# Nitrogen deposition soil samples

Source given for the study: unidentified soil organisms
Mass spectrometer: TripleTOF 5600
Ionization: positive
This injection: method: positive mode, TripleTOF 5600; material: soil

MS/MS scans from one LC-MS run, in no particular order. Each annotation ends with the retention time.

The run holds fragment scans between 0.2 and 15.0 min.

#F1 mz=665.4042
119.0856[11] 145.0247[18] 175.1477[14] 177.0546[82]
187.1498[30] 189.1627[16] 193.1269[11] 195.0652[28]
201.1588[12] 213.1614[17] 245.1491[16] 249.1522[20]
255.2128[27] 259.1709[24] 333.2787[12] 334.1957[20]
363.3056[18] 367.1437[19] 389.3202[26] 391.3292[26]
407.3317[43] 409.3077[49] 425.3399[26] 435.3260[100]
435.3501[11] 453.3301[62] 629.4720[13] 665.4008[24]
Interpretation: Ion C40H57O8+, likely [M+H]+ of C40H56O8; structure open. Class: Prenol lipids. Confidence 0.93. Observed at 418 s.
Peak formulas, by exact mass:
- 665.4008: precursor
- 435.3260: C30H43O2+
- 425.3399: C29H45O2+
- 409.3077: C28H41O2+
- 407.3317: C29H43O+
- 389.3202: C29H41+
- 363.3056: C27H39+
- 333.2787: C22H37O2+
- 195.0652: C10H11O4+
- 189.1627: C14H21+
- 177.0546: C10H9O3+
- 175.1477: C13H19+
- 119.0856: C9H11+
Candidates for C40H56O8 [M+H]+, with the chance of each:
- 8% 3-O-trans-Feruloyleuscaphic acid, COc1cc(C=CC(=O)OC2C(O)CC3(C)C(CCC4(C)C3CC=C3C5C(C(=O)O)(CCC(C)C5(C)O)CCC34C)C2(C)C)ccc1O
- 4% COc1cc(C=CC(=O)OCC2(C)C(O)CCC3(C)C2CCC2(C)C3CC=C3C4C(C(=O)O)(CCC(C)C4(C)O)CCC32C)ccc1O
- 88% something else

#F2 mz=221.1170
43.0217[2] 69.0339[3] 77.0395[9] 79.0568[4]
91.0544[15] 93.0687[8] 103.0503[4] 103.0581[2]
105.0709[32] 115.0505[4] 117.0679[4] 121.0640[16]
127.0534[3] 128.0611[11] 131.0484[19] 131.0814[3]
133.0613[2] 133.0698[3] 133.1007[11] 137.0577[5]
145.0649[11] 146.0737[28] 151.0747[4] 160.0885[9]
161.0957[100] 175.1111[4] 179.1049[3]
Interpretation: Ion formula C13H17O3+; adduct and structure open. Confidence 1.00. Observed at 407 s.
Peak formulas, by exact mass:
- 161.0957: C11H13O+
- 151.0747: C9H11O2+
- 145.0649: C10H9O+
- 133.1007: C10H13+
- 131.0484: C9H7O+
- 128.0611: C10H8+•
- 121.0640: C8H9O+
- 105.0709: C8H9+
- 91.0544: C7H7+
- 77.0395: C6H5+

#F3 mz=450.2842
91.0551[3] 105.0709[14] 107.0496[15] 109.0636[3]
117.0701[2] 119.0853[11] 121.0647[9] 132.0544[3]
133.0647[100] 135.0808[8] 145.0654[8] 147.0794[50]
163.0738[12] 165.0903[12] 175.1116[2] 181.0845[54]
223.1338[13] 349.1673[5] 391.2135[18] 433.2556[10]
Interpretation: Ion C25H40NO6+, likely [M+NH4]+ of C25H36O6; structure open. Confidence 0.99. Observed at 380 s.
Peak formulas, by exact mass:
- 433.2556: C25H37O6+
- 391.2135: C22H31O6+
- 223.1338: C13H19O3+
- 165.0903: C10H13O2+
- 147.0794: C10H11O+
- 145.0654: C10H9O+
- 135.0808: C9H11O+
- 133.0647: C9H9O+
- 121.0647: C8H9O+
- 119.0853: C9H11+
- 107.0496: C7H7O+
- 105.0709: C8H9+

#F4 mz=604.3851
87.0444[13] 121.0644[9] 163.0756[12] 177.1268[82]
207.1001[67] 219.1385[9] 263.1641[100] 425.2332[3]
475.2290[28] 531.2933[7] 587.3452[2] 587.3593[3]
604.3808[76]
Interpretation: [M+NH4]+ of C34H50O8: Cc1cc(CCC(=O)OCCOCCOCCOC(=O)CCc2cc(C)c(O)c(C(C)(C)C)c2)cc(C(C)(C)C)c1O, or an isomer much like it. Class: Benzene and substituted derivatives. Confidence 0.91. Observed at 437 s.
Peak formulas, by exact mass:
- 604.3808: precursor
- 531.2933: C30H43O8+
- 263.1641: C16H23O3+
- 219.1385: C14H19O2+
- 207.1001: C12H15O3+
- 177.1268: C12H17O+
- 163.0756: C10H11O2+
- 121.0644: C8H9O+
- 87.0444: C4H7O2+
Candidates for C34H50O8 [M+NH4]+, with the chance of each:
- 41% Cc1cc(CCC(=O)OCCOCCOCCOC(=O)CCc2cc(C)c(O)c(C(C)(C)C)c2)cc(C(C)(C)C)c1O
- 59% something else

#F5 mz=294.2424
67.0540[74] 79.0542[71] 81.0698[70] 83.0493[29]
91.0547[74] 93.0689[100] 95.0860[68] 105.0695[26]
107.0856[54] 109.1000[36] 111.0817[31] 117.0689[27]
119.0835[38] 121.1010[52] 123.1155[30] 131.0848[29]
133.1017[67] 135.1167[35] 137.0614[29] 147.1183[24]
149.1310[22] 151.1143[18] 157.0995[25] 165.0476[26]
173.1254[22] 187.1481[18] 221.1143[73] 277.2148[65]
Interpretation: Ion formula C18H32NO2+; adduct and structure open. Confidence 1.00. Observed at 378 s.
Peak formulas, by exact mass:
- 277.2148: C18H29O2+
- 135.1167: C10H15+
- 133.1017: C10H13+
- 131.0848: C10H11+
- 121.1010: C9H13+
- 117.0689: C9H9+
- 107.0856: C8H11+
- 105.0695: C8H9+
- 95.0860: C7H11+
- 93.0689: C7H9+
- 91.0547: C7H7+
- 83.0493: C5H7O+
- 81.0698: C6H9+
- 79.0542: C6H7+
- 67.0540: C5H7+

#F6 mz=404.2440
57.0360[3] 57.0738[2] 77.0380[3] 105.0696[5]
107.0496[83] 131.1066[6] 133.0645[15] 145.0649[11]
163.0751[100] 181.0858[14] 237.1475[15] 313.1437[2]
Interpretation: Ion formula C23H34NO5+; adduct and structure open. Confidence 0.98. Observed at 385 s.
Peak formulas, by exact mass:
- 237.1475: C14H21O3+
- 181.0858: C10H13O3+
- 163.0751: C10H11O2+
- 145.0649: C10H9O+
- 133.0645: C9H9O+
- 131.1066: C7H15O2+
- 107.0496: C7H7O+
- 105.0696: C8H9+

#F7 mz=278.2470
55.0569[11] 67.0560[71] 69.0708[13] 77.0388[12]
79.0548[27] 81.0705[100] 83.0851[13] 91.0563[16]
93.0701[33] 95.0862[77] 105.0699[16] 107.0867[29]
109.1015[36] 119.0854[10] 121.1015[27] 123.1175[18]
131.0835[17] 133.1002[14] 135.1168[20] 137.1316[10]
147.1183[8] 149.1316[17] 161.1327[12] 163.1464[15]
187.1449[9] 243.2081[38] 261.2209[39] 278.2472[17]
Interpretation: Ion formula C18H32NO+; adduct and structure open. Confidence 0.98. Observed at 383 s.
Peak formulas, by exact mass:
- 278.2472: precursor
- 261.2209: C18H29O+
- 161.1327: C12H17+
- 149.1316: C11H17+
- 137.1316: C10H17+
- 135.1168: C10H15+
- 133.1002: C10H13+
- 123.1175: C9H15+
- 121.1015: C9H13+
- 119.0854: C9H11+
- 109.1015: C8H13+
- 105.0699: C8H9+
- 95.0862: C7H11+
- 93.0701: C7H9+
- 83.0851: C6H11+
- 81.0705: C6H9+
- 79.0548: C6H7+
- 77.0388: C6H5+
- 69.0708: C5H9+

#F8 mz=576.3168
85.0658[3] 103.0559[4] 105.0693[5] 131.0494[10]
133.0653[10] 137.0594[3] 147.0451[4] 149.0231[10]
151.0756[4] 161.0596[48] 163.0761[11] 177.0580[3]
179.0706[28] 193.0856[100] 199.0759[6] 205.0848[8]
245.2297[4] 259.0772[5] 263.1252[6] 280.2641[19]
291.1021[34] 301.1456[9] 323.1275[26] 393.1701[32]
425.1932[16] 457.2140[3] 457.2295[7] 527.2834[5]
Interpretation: Ion C31H46NO9+, likely [M+NH4]+ of C31H42O9; structure open. Confidence 0.98. Observed at 426 s.
Peak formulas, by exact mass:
- 291.1021: C19H15O3+
- 280.2641: C18H34NO+
- 205.0848: C12H13O3+
- 199.0759: C13H11O2+
- 193.0856: C11H13O3+
- 179.0706: C10H11O3+
- 163.0761: C10H11O2+
- 161.0596: C10H9O2+
- 149.0231: C8H5O3+
- 133.0653: C9H9O+
- 131.0494: C9H7O+
- 105.0693: C8H9+
Candidates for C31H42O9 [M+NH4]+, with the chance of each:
- 13% COc1cc(C(OC)C(COC(=O)CC(C)C)Oc2ccc(C=CCOC(=O)CC(C)C)cc2OC)ccc1O
- 87% something else

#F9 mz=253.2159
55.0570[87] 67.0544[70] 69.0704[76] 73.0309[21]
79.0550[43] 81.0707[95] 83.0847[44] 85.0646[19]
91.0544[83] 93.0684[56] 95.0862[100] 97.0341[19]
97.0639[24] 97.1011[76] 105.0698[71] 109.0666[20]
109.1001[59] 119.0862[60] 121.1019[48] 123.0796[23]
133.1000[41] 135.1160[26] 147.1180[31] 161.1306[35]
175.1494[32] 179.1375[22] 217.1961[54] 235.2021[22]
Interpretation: Ion formula C16H29O2+; adduct and structure open. Confidence 1.00. Observed at 405 s.
Peak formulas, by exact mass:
- 217.1961: C16H25+
- 135.1160: C10H15+
- 133.1000: C10H13+
- 123.0796: C8H11O+
- 121.1019: C9H13+
- 119.0862: C9H11+
- 109.1001: C8H13+
- 105.0698: C8H9+
- 97.1011: C7H13+
- 97.0639: C6H9O+
- 95.0862: C7H11+
- 91.0544: C7H7+
- 85.0646: C5H9O+
- 83.0847: C6H11+
- 81.0707: C6H9+
- 79.0550: C6H7+
- 69.0704: C5H9+
- 67.0544: C5H7+

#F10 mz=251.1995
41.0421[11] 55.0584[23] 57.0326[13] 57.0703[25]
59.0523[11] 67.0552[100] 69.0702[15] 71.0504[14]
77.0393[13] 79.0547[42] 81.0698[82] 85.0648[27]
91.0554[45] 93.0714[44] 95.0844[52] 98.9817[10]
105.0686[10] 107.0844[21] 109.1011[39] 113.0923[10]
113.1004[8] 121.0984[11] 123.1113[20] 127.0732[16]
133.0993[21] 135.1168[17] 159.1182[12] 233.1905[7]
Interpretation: Ion formula C16H27O2+; adduct and structure open. Confidence 1.00. Observed at 403 s.
Peak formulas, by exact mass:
- 233.1905: C16H25O+
- 135.1168: C10H15+
- 109.1011: C8H13+
- 107.0844: C8H11+
- 95.0844: C7H11+
- 85.0648: C5H9O+
- 81.0698: C6H9+
- 79.0547: C6H7+
- 77.0393: C6H5+
- 69.0702: C5H9+
- 67.0552: C5H7+
- 57.0703: C4H9+
- 57.0326: C3H5O+

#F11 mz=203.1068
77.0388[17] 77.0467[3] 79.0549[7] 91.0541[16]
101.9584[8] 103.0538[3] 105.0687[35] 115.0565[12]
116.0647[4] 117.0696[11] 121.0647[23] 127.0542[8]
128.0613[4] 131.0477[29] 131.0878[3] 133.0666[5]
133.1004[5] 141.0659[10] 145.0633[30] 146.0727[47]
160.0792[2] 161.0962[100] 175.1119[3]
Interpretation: Ion formula C13H15O2+; adduct and structure open. Confidence 1.00. Observed at 407 s.
Peak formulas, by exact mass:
- 161.0962: C11H13O+
- 146.0727: C10H10O+•
- 133.1004: C10H13+
- 127.0542: C10H7+
- 121.0647: C8H9O+
- 117.0696: C9H9+
- 105.0687: C8H9+
- 91.0541: C7H7+
- 79.0549: C6H7+
- 77.0388: C6H5+

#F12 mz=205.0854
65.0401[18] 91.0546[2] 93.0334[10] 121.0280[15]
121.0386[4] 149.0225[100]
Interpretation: Ion formula C12H13O3+; adduct and structure open. Class: Benzene and substituted derivatives. Confidence 1.00. Observed at 423 s.
Peak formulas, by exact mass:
- 149.0225: C8H5O3+
- 121.0280: C7H5O2+
- 93.0334: C6H5O+

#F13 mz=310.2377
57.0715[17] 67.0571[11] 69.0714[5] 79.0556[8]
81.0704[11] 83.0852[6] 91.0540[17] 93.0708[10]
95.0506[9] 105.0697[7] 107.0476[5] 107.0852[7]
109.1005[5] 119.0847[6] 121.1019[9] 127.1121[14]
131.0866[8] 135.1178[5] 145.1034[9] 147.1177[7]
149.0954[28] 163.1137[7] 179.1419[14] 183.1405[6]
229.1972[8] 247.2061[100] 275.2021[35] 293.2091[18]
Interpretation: Ion formula C18H32NO3+; adduct and structure open. Confidence 1.00. Observed at 379 s.
Peak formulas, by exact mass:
- 293.2091: C18H29O3+
- 275.2021: C18H27O2+
- 247.2061: C17H27O+
- 179.1419: C12H19O+
- 149.0954: C10H13O+
- 147.1177: C11H15+
- 135.1178: C10H15+
- 127.1121: C8H15O+
- 121.1019: C9H13+
- 119.0847: C9H11+
- 109.1005: C8H13+
- 107.0852: C8H11+
- 105.0697: C8H9+
- 93.0708: C7H9+
- 91.0540: C7H7+
- 83.0852: C6H11+
- 81.0704: C6H9+

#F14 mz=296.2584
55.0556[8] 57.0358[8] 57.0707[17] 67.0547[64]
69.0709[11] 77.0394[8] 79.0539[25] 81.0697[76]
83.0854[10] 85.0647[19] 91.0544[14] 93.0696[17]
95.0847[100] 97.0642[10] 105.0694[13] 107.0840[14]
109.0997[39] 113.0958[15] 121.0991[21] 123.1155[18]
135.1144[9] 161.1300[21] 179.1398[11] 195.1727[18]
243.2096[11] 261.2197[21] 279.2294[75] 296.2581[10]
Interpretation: Ion formula C18H34NO2+; adduct and structure open. Confidence 1.00. Observed at 406 s.
Peak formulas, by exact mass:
- 296.2581: precursor
- 261.2197: C18H29O+
- 243.2096: C18H27+
- 113.0958: C7H13O+
- 105.0694: C8H9+
- 97.0642: C6H9O+
- 95.0847: C7H11+
- 93.0696: C7H9+
- 91.0544: C7H7+
- 85.0647: C5H9O+
- 83.0854: C6H11+
- 81.0697: C6H9+
- 79.0539: C6H7+
- 77.0394: C6H5+
- 69.0709: C5H9+
- 67.0547: C5H7+
- 57.0707: C4H9+

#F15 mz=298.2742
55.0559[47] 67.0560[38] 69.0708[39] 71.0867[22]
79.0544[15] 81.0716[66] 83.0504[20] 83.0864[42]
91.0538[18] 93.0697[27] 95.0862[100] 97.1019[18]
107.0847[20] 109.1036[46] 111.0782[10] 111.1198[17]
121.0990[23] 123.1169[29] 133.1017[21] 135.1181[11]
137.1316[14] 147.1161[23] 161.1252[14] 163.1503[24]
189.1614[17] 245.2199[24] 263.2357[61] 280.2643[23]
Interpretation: Ion formula C18H36NO2+; adduct and structure open. Confidence 1.00. Observed at 402 s.
Peak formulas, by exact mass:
- 280.2643: C18H34NO+
- 263.2357: C18H31O+
- 147.1161: C11H15+
- 137.1316: C10H17+
- 133.1017: C10H13+
- 123.1169: C9H15+
- 107.0847: C8H11+
- 97.1019: C7H13+
- 95.0862: C7H11+
- 93.0697: C7H9+
- 91.0538: C7H7+
- 83.0864: C6H11+
- 79.0544: C6H7+
- 69.0708: C5H9+

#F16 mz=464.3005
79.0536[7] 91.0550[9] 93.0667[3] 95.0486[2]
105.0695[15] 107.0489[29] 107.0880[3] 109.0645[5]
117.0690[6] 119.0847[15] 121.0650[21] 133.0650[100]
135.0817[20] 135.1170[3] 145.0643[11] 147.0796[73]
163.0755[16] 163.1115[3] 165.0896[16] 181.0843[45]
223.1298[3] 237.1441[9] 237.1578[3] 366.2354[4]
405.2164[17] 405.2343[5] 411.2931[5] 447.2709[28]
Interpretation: Ion formula C26H42NO6+; adduct and structure open. Confidence 0.95. Observed at 412 s.
Peak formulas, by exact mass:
- 447.2709: C26H39O6+
- 163.0755: C10H11O2+
- 147.0796: C10H11O+
- 145.0643: C10H9O+
- 133.0650: C9H9O+
- 121.0650: C8H9O+
- 119.0847: C9H11+
- 117.0690: C9H9+
- 109.0645: C7H9O+
- 107.0489: C7H7O+
- 105.0695: C8H9+
- 91.0550: C7H7+
- 79.0536: C6H7+

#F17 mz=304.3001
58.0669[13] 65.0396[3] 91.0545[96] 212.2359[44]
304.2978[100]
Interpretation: [M]+ of C21H38N: Benzododecinium, CCCCCCCCCCCC[N+](C)(C)Cc1ccccc1, or an isomer much like it. Class: Benzene and substituted derivatives. Confidence 0.96. Observed at 379 s.
Peak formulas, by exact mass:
- 304.2978: precursor
- 212.2359: C14H30N+
- 91.0545: C7H7+
Candidates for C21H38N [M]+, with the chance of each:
- 48% Benzododecinium, CCCCCCCCCCCC[N+](C)(C)Cc1ccccc1
- 52% something else

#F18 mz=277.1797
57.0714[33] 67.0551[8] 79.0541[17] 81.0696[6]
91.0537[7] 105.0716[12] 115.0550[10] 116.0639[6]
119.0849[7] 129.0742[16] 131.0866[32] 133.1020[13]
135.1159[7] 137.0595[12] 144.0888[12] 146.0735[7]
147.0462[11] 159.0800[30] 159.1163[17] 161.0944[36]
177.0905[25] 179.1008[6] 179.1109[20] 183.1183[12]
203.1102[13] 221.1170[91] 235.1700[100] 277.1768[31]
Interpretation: Ion C17H25O3+, likely [M+H]+ of C17H24O3; structure open. Confidence 0.94. Observed at 407 s.
Peak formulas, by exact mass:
- 277.1768: precursor
- 235.1700: C15H23O2+
- 221.1170: C13H17O3+
- 177.0905: C11H13O2+
- 159.1163: C12H15+
- 159.0800: C11H11O+
- 137.0595: C8H9O2+
- 135.1159: C10H15+
- 133.1020: C10H13+
- 119.0849: C9H11+
- 115.0550: C9H7+
- 91.0537: C7H7+
- 81.0696: C6H9+
- 79.0541: C6H7+
- 67.0551: C5H7+

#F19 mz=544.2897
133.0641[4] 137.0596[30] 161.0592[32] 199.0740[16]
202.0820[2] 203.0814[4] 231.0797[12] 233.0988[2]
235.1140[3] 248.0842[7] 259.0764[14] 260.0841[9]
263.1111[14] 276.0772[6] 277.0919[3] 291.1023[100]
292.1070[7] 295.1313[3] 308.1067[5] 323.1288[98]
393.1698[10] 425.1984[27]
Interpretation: Ion formula C30H42NO8+; adduct and structure open. Class: 2-arylbenzofuran flavonoids. Confidence 1.00. Observed at 423 s.
Peak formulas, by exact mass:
- 323.1288: C20H19O4+
- 291.1023: C19H15O3+
- 263.1111: C11H19O7+
- 259.0764: C18H11O2+
- 231.0797: C17H11O+
- 199.0740: C13H11O2+
- 161.0592: C10H9O2+
- 137.0596: C8H9O2+
- 133.0641: C9H9O+

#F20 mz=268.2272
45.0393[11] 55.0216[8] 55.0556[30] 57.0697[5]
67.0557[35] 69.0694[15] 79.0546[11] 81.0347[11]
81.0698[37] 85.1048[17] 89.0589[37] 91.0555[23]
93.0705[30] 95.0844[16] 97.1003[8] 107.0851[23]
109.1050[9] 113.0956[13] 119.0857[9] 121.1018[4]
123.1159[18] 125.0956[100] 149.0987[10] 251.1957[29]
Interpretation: Ion formula C16H30NO2+; adduct and structure open. Confidence 0.99. Observed at 374 s.
Peak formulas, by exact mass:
- 125.0956: C8H13O+
- 123.1159: C9H15+
- 121.1018: C9H13+
- 119.0857: C9H11+
- 113.0956: C7H13O+
- 107.0851: C8H11+
- 97.1003: C7H13+
- 95.0844: C7H11+
- 93.0705: C7H9+
- 81.0698: C6H9+
- 79.0546: C6H7+
- 69.0694: C5H9+
- 57.0697: C4H9+
